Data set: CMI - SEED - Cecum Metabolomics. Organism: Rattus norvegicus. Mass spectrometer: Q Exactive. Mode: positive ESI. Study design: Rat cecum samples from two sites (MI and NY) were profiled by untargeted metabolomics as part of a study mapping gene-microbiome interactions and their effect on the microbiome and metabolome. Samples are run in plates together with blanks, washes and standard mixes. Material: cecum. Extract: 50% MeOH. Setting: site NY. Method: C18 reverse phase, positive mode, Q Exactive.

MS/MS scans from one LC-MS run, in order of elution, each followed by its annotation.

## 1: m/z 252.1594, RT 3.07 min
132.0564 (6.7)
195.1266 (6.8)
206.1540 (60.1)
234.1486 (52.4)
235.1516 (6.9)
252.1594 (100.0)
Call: C14H22NO3+; most likely C14H21NO3 as [M+H]+. No structure assigned. Estimated probability 0.92.
Peaks: m/z 132.0564 C9H8O+•; m/z 206.1540 C13H20NO+ (loss of CH2O2); m/z 234.1486 C14H20NO2+ (loss of H2O); m/z 252.1594 precursor
Structure candidates for C14H21NO3 [M+H]+, most likely first: CC(C)CC(NCCc1ccc(O)cc1)C(=O)O: 10%; 8-(5-hydroxy-6-methyl-2-pyridinyl)octanoic acid, Cc1nc(CCCCCCCC(=O)O)ccc1O: 6%; 2-[(2-hydroxy-2-phenylethyl)amino]-4-methylpentanoic acid, CC(C)CC(NCC(O)c1ccccc1)C(=O)O: 5%; not listed: 79%

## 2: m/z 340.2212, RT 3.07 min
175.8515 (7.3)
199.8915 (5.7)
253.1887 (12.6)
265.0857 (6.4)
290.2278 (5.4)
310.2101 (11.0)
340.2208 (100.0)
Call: No confident match or formula.

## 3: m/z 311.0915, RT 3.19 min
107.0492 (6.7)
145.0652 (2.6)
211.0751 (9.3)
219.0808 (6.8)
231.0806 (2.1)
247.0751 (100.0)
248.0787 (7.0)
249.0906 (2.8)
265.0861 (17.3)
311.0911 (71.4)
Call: C18H15O5+; most likely C18H14O5 as [M+H]+. No structure assigned. Estimated probability 0.97.
Peaks: m/z 107.0492 C7H7O+; m/z 211.0751 C14H11O2+; m/z 219.0808 C16H11O+ (loss of C2H4O4); m/z 247.0751 C17H11O2+ (loss of CH2O2 + H2O); m/z 265.0861 C17H13O3+ (loss of CH2O2); m/z 311.0911 precursor

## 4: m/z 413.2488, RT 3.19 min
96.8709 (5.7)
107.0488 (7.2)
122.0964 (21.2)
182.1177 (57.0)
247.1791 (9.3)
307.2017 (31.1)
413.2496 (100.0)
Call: No confident match or formula.

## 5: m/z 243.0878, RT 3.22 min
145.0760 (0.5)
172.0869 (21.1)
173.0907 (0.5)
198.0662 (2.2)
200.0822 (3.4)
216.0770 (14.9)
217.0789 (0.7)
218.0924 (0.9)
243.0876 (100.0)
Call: lumichrome, Cc1cc2nc3[nH]c(=O)[nH]c(=O)c3nc2cc1C; C12H10N4O2, [M+H]+. No standard was run. Likely class: Pteridines and derivatives. Estimated probability 0.95.
Peaks: m/z 172.0869 C10H10N3+ (loss of C2HNO2); m/z 198.0662 C11H8N3O+ (loss of CH3NO); m/z 200.0822 C11H10N3O+ (loss of HNCO); m/z 216.0770 C11H10N3O2+ (loss of HCN); m/z 243.0876 precursor
Structure candidates for C12H10N4O2 [M+H]+, most likely first: lumichrome, Cc1cc2nc3[nH]c(=O)[nH]c(=O)c3nc2cc1C: 95%; not listed: 5%

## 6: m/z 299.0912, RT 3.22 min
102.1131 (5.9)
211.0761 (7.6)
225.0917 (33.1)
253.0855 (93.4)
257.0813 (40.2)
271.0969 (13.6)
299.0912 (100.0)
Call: The ion is C17H15O5+. Estimated probability 1.00.
Peaks: m/z 211.0761 C14H11O2+ (loss of C3H4O3); m/z 225.0917 C15H13O2+ (loss of C2H2O3); m/z 253.0855 C16H13O3+ (loss of CH2O2); m/z 257.0813 C15H13O4+ (loss of C2H2O); m/z 271.0969 C16H15O4+ (loss of CO); m/z 299.0912 precursor

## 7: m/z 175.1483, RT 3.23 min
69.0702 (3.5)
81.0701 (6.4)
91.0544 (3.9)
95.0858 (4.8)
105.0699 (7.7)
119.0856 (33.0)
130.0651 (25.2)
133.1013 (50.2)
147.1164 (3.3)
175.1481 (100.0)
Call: The ion is C13H19+. Estimated probability 0.98.
Peaks: m/z 69.0702 C5H9+; m/z 81.0701 C6H9+ (loss of C7H10); m/z 91.0544 C7H7+ (loss of C6H12); m/z 95.0858 C7H11+ (loss of C6H8); m/z 105.0699 C8H9+ (loss of C5H10); m/z 119.0856 C9H11+ (loss of C4H8); m/z 133.1013 C10H13+ (loss of C3H6); m/z 147.1164 C11H15+ (loss of C2H4); m/z 175.1481 precursor

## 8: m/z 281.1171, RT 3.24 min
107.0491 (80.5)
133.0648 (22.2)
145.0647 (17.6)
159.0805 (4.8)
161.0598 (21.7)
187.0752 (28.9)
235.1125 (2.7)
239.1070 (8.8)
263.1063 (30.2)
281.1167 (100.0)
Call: The ion is C18H17O3+. Estimated probability 1.00.
Peaks: m/z 107.0491 C7H7O+; m/z 133.0648 C9H9O+; m/z 145.0647 C10H9O+; m/z 159.0805 C11H11O+; m/z 161.0598 C10H9O2+; m/z 187.0752 C12H11O2+ (loss of C6H6O); m/z 239.1070 C16H15O2+ (loss of C2H2O); m/z 263.1063 C18H15O2+ (loss of H2O); m/z 281.1167 precursor
